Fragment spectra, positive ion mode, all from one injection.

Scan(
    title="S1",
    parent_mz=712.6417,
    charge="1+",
    data=[(343.218,1.5),(344.225,2.6),(411.346,17.1,"C25H47O4+"),(439.376,57.6,"C27H51O4+"),(467.408,16.8,"C29H55O4+"),(495.440,13.6,"C31H59O4+"),(523.469,10.7,"C33H63O4+"),(551.500,19.8,"C35H67O4+"),(579.534,15.7,"C37H71O4+"),(635.578,1.2),(677.629,4.9),(712.640,100.0,"precursor")]
)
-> triacylglycerol; TG 40:0; C43H82O6; [M+NH4]+. It comes off at 9.6 min.

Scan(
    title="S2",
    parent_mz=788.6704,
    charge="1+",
    data=[(184.073,5.0),(489.390,10.3),(491.408,20.6,"C31H55O4+"),(493.423,12.6,"C31H57O4+"),(515.407,3.7,"C33H55O4+"),(517.422,6.9,"C33H57O4+"),(519.438,2.0,"C33H59O4+"),(521.455,1.6,"C33H61O4+"),(543.438,3.4,"C35H59O4+"),(545.453,2.9,"C35H61O4+"),(547.471,3.9,"C35H63O4+"),(571.470,3.3,"C37H63O4+"),(573.484,11.2),(575.500,3.9,"C37H67O4+"),(599.501,9.7,"C39H67O4+"),(601.516,13.8,"C39H69O4+"),(771.646,9.0,"C49H87O6+ (loss of NH3)"),(788.670,100.0,"precursor")]
)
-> Level 3: TG 46:4 | C49H86O6 | [M+NH4]+. It comes off at 9.5 min.

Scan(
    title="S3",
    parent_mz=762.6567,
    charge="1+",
    data=[(184.073,1.9),(463.376,9.4,"C29H51O4+"),(465.391,19.0,"C29H53O4+"),(467.409,7.2,"C29H55O4+"),(489.391,19.7,"C31H53O4+"),(491.406,7.2),(517.424,3.7,"C33H57O4+"),(521.455,2.4,"C33H61O4+"),(545.456,1.9,"C35H61O4+"),(547.469,5.3,"C35H63O4+"),(549.485,2.1,"C35H65O4+"),(573.485,5.4,"C37H65O4+"),(575.501,31.3,"C37H67O4+"),(601.517,4.0,"C39H69O4+"),(603.531,4.2),(680.620,7.0,"C42H82NO5+ (loss of C5H6O)"),(745.630,3.5,"C47H85O6+ (loss of NH3)"),(762.655,100.0,"precursor")]
)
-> Formula only (level 4): ion C47H88NO6+; adduct uncertain. It comes off at 9.4 min.

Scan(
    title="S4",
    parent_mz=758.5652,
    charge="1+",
    data=[(100.113,4.4,"C6H14N+"),(101.117,0.7),(184.073,17.3,"C5H15NO4P+"),(675.581,0.8),(676.591,9.3,"C42H78NO5+ (loss of H3O3P)"),(696.566,0.5),(698.581,2.3),(758.568,100.0,"precursor")]
)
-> phosphatidylcholine; PC 34:2; C42H80NO8P; [M+H]+. It comes off at 9.3 min.

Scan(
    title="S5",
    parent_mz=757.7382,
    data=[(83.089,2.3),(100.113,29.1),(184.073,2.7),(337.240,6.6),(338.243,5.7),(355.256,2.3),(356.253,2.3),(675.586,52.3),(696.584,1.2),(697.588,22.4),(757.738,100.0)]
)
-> No confident match or formula. It comes off at 9.3 min.

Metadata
Sample origin: Homo sapiens
Sample metadata: method: positive mode QTOF; material: fasted plasma; clinical group: bipolar disorder (type I)
Dataset: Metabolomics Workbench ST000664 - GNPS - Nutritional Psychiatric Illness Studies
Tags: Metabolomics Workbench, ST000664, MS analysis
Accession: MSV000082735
